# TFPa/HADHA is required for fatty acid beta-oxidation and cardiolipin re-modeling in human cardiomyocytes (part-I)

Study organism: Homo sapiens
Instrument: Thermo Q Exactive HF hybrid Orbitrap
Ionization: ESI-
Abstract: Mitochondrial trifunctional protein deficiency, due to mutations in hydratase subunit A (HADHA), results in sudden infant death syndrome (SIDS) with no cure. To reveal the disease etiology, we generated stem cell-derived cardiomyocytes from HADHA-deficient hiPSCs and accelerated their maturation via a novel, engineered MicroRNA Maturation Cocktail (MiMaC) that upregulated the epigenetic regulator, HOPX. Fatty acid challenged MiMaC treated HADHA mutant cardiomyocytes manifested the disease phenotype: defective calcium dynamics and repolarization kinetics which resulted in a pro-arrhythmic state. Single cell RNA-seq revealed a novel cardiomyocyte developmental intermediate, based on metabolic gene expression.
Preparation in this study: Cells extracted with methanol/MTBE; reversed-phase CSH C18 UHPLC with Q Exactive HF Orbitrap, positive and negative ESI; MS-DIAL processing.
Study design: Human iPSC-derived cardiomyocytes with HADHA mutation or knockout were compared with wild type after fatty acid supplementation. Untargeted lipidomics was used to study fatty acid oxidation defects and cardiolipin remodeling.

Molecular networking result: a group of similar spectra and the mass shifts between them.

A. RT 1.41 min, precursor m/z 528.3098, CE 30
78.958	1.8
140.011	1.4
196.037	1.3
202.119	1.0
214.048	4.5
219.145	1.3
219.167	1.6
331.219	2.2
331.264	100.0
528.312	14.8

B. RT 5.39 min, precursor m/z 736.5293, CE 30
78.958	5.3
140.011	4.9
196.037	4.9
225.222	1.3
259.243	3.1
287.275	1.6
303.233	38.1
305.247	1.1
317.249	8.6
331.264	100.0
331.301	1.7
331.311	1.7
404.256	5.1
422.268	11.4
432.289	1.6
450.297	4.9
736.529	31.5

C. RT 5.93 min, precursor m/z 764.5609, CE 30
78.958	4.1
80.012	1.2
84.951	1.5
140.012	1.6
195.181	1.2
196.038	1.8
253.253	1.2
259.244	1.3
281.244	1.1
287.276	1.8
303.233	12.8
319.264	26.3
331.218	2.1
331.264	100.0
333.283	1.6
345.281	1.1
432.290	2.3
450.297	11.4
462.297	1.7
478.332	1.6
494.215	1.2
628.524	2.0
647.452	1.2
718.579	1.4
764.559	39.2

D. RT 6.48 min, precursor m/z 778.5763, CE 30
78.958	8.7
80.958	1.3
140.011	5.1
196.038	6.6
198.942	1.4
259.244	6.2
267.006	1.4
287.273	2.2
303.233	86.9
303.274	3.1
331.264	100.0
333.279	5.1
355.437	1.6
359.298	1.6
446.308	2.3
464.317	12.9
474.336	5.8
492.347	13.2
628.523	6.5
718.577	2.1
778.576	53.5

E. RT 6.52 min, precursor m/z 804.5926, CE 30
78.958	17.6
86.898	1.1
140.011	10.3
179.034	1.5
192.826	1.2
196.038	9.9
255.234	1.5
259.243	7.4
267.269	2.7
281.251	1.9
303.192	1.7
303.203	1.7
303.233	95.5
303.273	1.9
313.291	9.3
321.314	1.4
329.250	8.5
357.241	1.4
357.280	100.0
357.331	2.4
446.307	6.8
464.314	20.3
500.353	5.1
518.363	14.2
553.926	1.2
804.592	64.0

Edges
C - B: 28.032 (+C2H4)
C - A: 236.251 (+C17H32)
D - B: 42.047 (+C3H6)
E - D: 26.016 (+C2H2)

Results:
C: Ion C44H79NO7P-, likely [M-H]- of C44H80NO7P; structure open. Likely class: Glycerophospholipids.
B: Ion C42H75NO7P-, likely [M-H]- of C42H76NO7P; structure open.
A: Lipid: LPE 22:4 (C27H48NO7P, [M-H]-).
D: Ion C45H81NO7P-, likely [M-H]- of C45H82NO7P; structure open.
E: Ion C47H83NO7P-, likely [M-H]- of C47H84NO7P; structure open. Likely class: Glycerophospholipids.
